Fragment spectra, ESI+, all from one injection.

{"id": 1, "charge_state": "1+", "selected_ion_mz": 264.1598, "peakList": [[207.121,16],[206.118,100,"C12H16NO2+ (C3H6O lost)"],[166.087,4,"C9H12NO2+ (C6H10O lost)"],[161.116,4],[160.112,39,"C11H14N+"],[128.062,3],[120.081,20,"C8H10N+"],[118.065,3],[107.049,3],[105.070,3],[103.054,13,"C8H7+"],[93.071,2],[91.054,5,"C7H7+"],[79.054,6,"C6H7+"],[77.038,2]]}
Assignment: Composition C15H22NO3+; not identified further. Likely class: Carboxylic acids and derivatives. Confidence 0.99. tR 7.5 min.

{"id": 2, "charge_state": "1+", "selected_ion_mz": 289.1551, "peakList": [[272.176,5],[232.117,10],[231.113,63,"C13H15N2O2+ (C3H6O lost)"],[215.091,4],[214.087,37,"C13H12NO2+ (C3H9NO lost)"],[189.074,14],[188.120,4],[188.071,100,"C11H10NO2+"],[185.107,6,"C12H13N2+"],[168.081,8,"C12H10N+"],[159.100,8],[158.096,53,"C11H12N+"],[158.082,8],[146.060,19,"C9H8NO+"],[144.080,12,"C10H10N+"],[143.073,14,"C10H9N+•"],[142.066,4],[132.081,12,"C9H10N+"],[131.069,4],[130.065,48,"C9H8N+"],[118.065,44,"C8H8N+"],[117.057,7],[115.055,11],[102.055,4,"C4H8NO2+"],[91.054,5]]}
Assignment: [M+H]+ of C16H20N2O3; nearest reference CC(=O)CC(C)NC(Cc1c[nH]c2ccccc12)C(=O)O, or a close isomer. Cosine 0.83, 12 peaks. tR 7.5 min.

{"id": 3, "charge_state": "1+", "selected_ion_mz": 276.1233, "peakList": [[276.124,100,"C15H18NO4+ precursor"],[248.128,7,"C14H18NO3+ (CO lost)"],[231.121,8],[230.118,69,"C14H16NO2+ (CH2O2 lost)"],[202.123,19,"C13H16NO+ (C2H2O3 lost)"],[165.055,13,"C9H9O3+"],[147.044,7,"C9H7O2+"],[124.076,18,"C7H10NO+"],[123.045,20,"C7H7O2+"],[119.049,17,"C8H7O+"],[112.076,38,"C6H10NO+"],[111.069,7],[110.061,12,"C6H8NO+"],[107.049,31,"C7H7O+"],[105.045,5],[95.050,24,"C6H7O+"],[94.065,5,"C6H8N+"],[91.054,11,"C7H7+"],[77.039,20,"C6H5+"],[67.054,5,"C5H7+"]]}
Assignment: Ion C15H18NO4+, likely [M+H]+ of C15H17NO4; structure open. Likely class: Carboxylic acids and derivatives. Confidence 0.83. tR 7.6 min.

{"id": 4, "charge_state": "1+", "selected_ion_mz": 264.1599, "peakList": [[207.122,15],[206.118,100,"C12H16NO2+ (C3H6O lost)"],[166.086,6,"C9H12NO2+ (C6H10O lost)"],[161.116,4],[160.112,32,"C11H14N+"],[128.062,3],[121.084,3],[120.081,25,"C8H10N+"],[105.070,2],[103.054,9,"C8H7+"],[91.054,5,"C7H7+"],[79.054,3],[77.038,2]]}
Assignment: Composition C15H22NO3+; not identified further. Likely class: Carboxylic acids and derivatives. Confidence 0.99. tR 7.5 min.

{"id": 5, "charge_state": "1+", "selected_ion_mz": 212.1284, "peakList": [[212.129,96,"C11H18NO3+ precursor"],[210.111,3],[184.133,12,"C10H18NO2+ (CO lost)"],[167.126,9],[166.123,100,"C10H16NO+ (CH2O2 lost)"],[139.131,2],[138.128,35,"C9H16N+ (C2H2O3 lost)"],[124.076,9,"C7H10NO+ (C4H8O2 lost)"],[112.076,8,"C6H10NO+"],[111.068,13],[110.060,14,"C6H8NO+"],[97.101,4],[97.051,2],[95.050,3],[72.081,4],[70.065,6,"C4H8N+"],[69.070,3]]}
Assignment: Ion C11H18NO3+, likely [M+H]+ of C11H17NO3; structure open. Likely class: Carboxylic acids and derivatives. Confidence 0.78. tR 8.3 min.

{"id": 6, "charge_state": "1+", "selected_ion_mz": 316.2025, "peakList": [[316.203,100,"C18H26N3O2+ precursor"],[298.191,5,"C18H24N3O+ (H2O lost)"],[232.145,15,"C13H18N3O+ (C5H8O lost)"],[179.118,11,"C10H15N2O+"],[108.081,5,"C7H10N+"],[96.081,4,"C6H10N+"],[95.061,23,"C5H7N2+"],[68.050,4,"C4H6N+"]]}
Assignment: Best ion formula, uncertain: C18H26N3O2+. Confidence 0.70. tR 8.2 min.

{"id": 7, "charge_state": "1+", "selected_ion_mz": 330.2177, "peakList": [[330.219,100,"C19H28N3O2+ precursor"],[260.176,5,"C15H22N3O+ (C4H6O lost)"],[233.147,3],[232.145,25,"C13H18N3O+ (C6H10O lost)"],[108.081,4,"C7H10N+"],[96.081,5,"C6H10N+"],[95.061,28,"C5H7N2+"],[68.050,3,"C4H6N+"]]}
Assignment: Formula only (level 4): C19H27N3O2, [M+H]+. tR 8.5 min.

{"id": 8, "charge_state": "1+", "selected_ion_mz": 336.1923, "peakList": [[292.203,8,"C16H26N3O2+ (CO2 lost)"],[277.174,10],[276.171,53,"C15H22N3O2+ (C2H4O2 lost)"],[251.195,17],[250.192,100,"C14H24N3O+ (C3H2O3 lost)"],[248.176,6,"C14H22N3O+ (C3H4O3 lost)"],[194.137,2],[193.134,14,"C11H17N2O+"],[179.118,2],[178.098,3],[95.060,34,"C5H7N2+"]]}
Assignment: Best ion formula, uncertain: C17H26N3O4+. Confidence 0.60. tR 7.1 min.

{"id": 9, "charge_state": "1+", "selected_ion_mz": 264.1601, "peakList": [[207.121,14],[206.118,100,"C12H16NO2+ (C3H6O lost)"],[166.086,5,"C9H12NO2+ (C6H10O lost)"],[161.116,5],[160.112,32,"C11H14N+"],[128.062,3],[120.081,22,"C8H10N+"],[118.065,2],[103.054,11,"C8H7+"],[91.054,4,"C7H7+"],[79.054,3],[77.039,2]]}
Assignment: Ion C15H22NO3+, likely [M+H]+ of C15H21NO3; structure open. Likely class: Carboxylic acids and derivatives. Confidence 0.99. tR 7.6 min.
Candidates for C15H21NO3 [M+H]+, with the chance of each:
CC(=O)CC(C)(C)NC(Cc1ccccc1)C(=O)O (in silico), p=11%
not listed, p=89%

{"id": 10, "charge_state": "1+", "selected_ion_mz": 316.2023, "peakList": [[316.202,100,"C18H26N3O2+ precursor"],[314.188,4],[298.193,6,"C18H24N3O+ (H2O lost)"],[232.145,16,"C13H18N3O+ (C5H8O lost)"],[179.118,10,"C10H15N2O+"],[108.081,5,"C7H10N+"],[95.061,26,"C5H7N2+"],[68.049,4,"C4H6N+"]]}
Assignment: Best ion formula, uncertain: C18H26N3O2+. Confidence 0.70. tR 8.3 min.

{"id": 11, "charge_state": "1+", "selected_ion_mz": 212.1280, "peakList": [[212.129,100,"C11H18NO3+ precursor"],[184.133,12,"C10H18NO2+ (CO lost)"],[167.126,10],[166.123,94,"C10H16NO+ (CH2O2 lost)"],[139.131,2],[138.128,28,"C9H16N+ (C2H2O3 lost)"],[124.076,12,"C7H10NO+ (C4H8O2 lost)"],[112.076,8,"C6H10NO+"],[111.068,15],[110.060,18,"C6H8NO+"],[97.102,3],[96.081,3],[96.045,2],[95.048,2],[94.065,3],[72.081,4],[70.065,4],[69.070,2]]}
Assignment: Ion C11H18NO3+, likely [M+H]+ of C11H17NO3; structure open. Likely class: Carboxylic acids and derivatives. Confidence 0.78. tR 8.3 min.

{"id": 12, "charge_state": "1+", "selected_ion_mz": 212.1284, "peakList": [[212.128,100,"C11H18NO3+ precursor"],[210.150,2],[184.134,14,"C10H18NO2+ (CO lost)"],[167.126,11],[166.123,97,"C10H16NO+ (CH2O2 lost)"],[139.131,2],[138.128,31,"C9H16N+ (C2H2O3 lost)"],[124.076,13,"C7H10NO+ (C4H8O2 lost)"],[112.075,7,"C6H10NO+"],[111.068,16],[110.060,16,"C6H8NO+"],[97.102,3],[96.081,3],[96.044,2],[94.065,4],[81.057,2],[72.081,3],[70.065,3],[69.070,3]]}
Assignment: Ion C11H18NO3+, likely [M+H]+ of C11H17NO3; structure open. Likely class: Carboxylic acids and derivatives. Confidence 0.78. tR 8.3 min.

{"id": 13, "charge_state": "1+", "selected_ion_mz": 206.1178, "peakList": [[206.118,23,"C12H16NO2+ precursor"],[189.122,2],[188.118,12],[161.115,15],[160.112,100,"C11H14N+ (CH2O2 lost)"],[144.082,3],[131.049,7,"C9H7O+ (C3H9NO lost)"],[128.062,8],[120.081,15,"C8H10N+ (C4H6O2 lost)"],[118.065,5,"C8H8N+ (C4H8O2 lost)"],[107.049,4],[105.070,4],[105.045,4],[104.061,3],[103.054,16,"C8H7+"],[95.060,4],[91.055,13,"C7H7+"],[79.054,10,"C6H7+"],[77.038,12,"C6H5+"]]}
Assignment: Composition C12H16NO2+; not identified further. Likely class: Carboxylic acids and derivatives. Confidence 1.00. tR 7.6 min.

{"id": 14, "charge_state": "1+", "selected_ion_mz": 212.1286, "peakList": [[212.129,95,"C11H18NO3+ precursor"],[210.149,5],[192.139,2],[184.133,13,"C10H18NO2+ (CO lost)"],[167.126,10],[166.123,100,"C10H16NO+ (CH2O2 lost)"],[139.131,3],[138.128,32,"C9H16N+ (C2H2O3 lost)"],[124.076,12,"C7H10NO+ (C4H8O2 lost)"],[112.076,11,"C6H10NO+"],[111.068,15],[110.060,13,"C6H8NO+"],[108.081,2],[97.101,3],[96.081,4],[95.049,2],[94.065,2],[81.057,2],[72.081,4],[70.065,4,"C4H8N+"]]}
Assignment: Ion C11H18NO3+, likely [M+H]+ of C11H17NO3; structure open. Likely class: Carboxylic acids and derivatives. Confidence 0.78. tR 8.3 min.

{"id": 15, "charge_state": "1+", "selected_ion_mz": 276.1233, "peakList": [[276.124,100,"C15H18NO4+ precursor"],[248.128,5,"C14H18NO3+ (CO lost)"],[231.121,10],[230.118,72,"C14H16NO2+ (CH2O2 lost)"],[202.123,19,"C13H16NO+ (C2H2O3 lost)"],[192.150,6],[165.055,12,"C9H9O3+"],[147.045,9,"C9H7O2+"],[136.076,9,"C8H10NO+"],[124.076,16,"C7H10NO+"],[123.044,24,"C7H7O2+"],[119.049,14,"C8H7O+"],[112.076,30,"C6H10NO+"],[111.068,7],[110.060,12,"C6H8NO+"],[107.049,44,"C7H7O+"],[105.045,5],[95.060,7],[95.049,26,"C6H7O+"],[94.065,6,"C6H8N+"],[91.054,18,"C7H7+"],[84.081,6,"C5H10N+"],[77.039,20,"C6H5+"]]}
Assignment: Ion C15H18NO4+, likely [M+H]+ of C15H17NO4; structure open. Likely class: Carboxylic acids and derivatives. Confidence 0.83. tR 7.6 min.

{"id": 16, "charge_state": "1+", "selected_ion_mz": 232.1441, "peakList": [[232.145,100,"C13H18N3O+ precursor"],[230.129,3],[215.137,1],[215.118,2,"C13H15N2O+ (NH3 lost)"],[214.134,10,"C13H16N3+ (H2O lost)"],[190.134,4,"C11H16N3+ (C2H2O lost)"],[189.125,2],[189.111,2],[188.108,18,"C12H14NO+ (CH4N2 lost)"],[175.109,2],[174.103,8,"C10H12N3+ (C3H6O lost)"],[173.107,1,"C11H13N2+ (C2H5NO lost)"],[172.099,2],[160.112,1],[151.095,1],[150.092,7,"C9H12NO+ (C4H6N2 lost)"],[146.097,1,"C10H12N+ (C3H6N2O lost)"],[139.095,1],[138.092,10,"C8H12NO+ (C5H6N2 lost)"],[122.096,1],[120.081,1],[108.081,8,"C7H10N+"],[107.073,3],[106.065,1],[96.081,4,"C6H10N+"],[96.064,2],[95.061,34,"C5H7N2+"],[94.065,3,"C6H8N+"],[93.057,2],[83.060,1],[82.052,1],[81.057,1],[81.045,1],[80.049,1],[79.054,1],[68.049,7,"C4H6N+"]]}
Assignment: Ion C13H18N3O+, likely [M+H]+ of C13H17N3O; structure open. Confidence 0.99. tR 7.0 min.

{"id": 17, "charge_state": "1+", "selected_ion_mz": 206.1179, "peakList": [[206.118,25,"C12H16NO2+ precursor"],[188.119,13],[161.116,12],[160.112,100,"C11H14N+ (CH2O2 lost)"],[144.081,2],[131.050,4,"C9H7O+ (C3H9NO lost)"],[128.062,8],[120.081,13,"C8H10N+ (C4H6O2 lost)"],[118.065,3],[107.050,5,"C7H7O+ (C5H9NO lost)"],[105.070,4],[105.046,3],[103.054,12,"C8H7+"],[95.060,6],[91.055,11,"C7H7+"],[79.054,11,"C6H7+"],[77.039,11,"C6H5+"]]}
Assignment: Composition C12H16NO2+; not identified further. Likely class: Carboxylic acids and derivatives. Confidence 1.00. tR 7.6 min.

{"id": 18, "charge_state": "1+", "selected_ion_mz": 316.2022, "peakList": [[316.202,100,"C18H26N3O2+ precursor"],[233.148,3],[232.145,15,"C13H18N3O+ (C5H8O lost)"],[179.118,4,"C10H15N2O+"],[108.081,4,"C7H10N+"],[107.073,2],[96.081,2,"C6H10N+"],[95.061,19,"C5H7N2+"],[68.049,2,"C4H6N+"]]}
Assignment: Best ion formula, uncertain: C18H26N3O2+. Confidence 0.70. tR 8.0 min.

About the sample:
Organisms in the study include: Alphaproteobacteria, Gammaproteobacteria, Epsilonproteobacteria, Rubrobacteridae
Acquired on: maXis
Extract: acetone extract of biomass
Material: bacterial cells
Method: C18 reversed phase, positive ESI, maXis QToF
Project: A metabolomics toolbox to assess and compare the metabolic potential of unexplored recalcitrant bacteria
MassIVE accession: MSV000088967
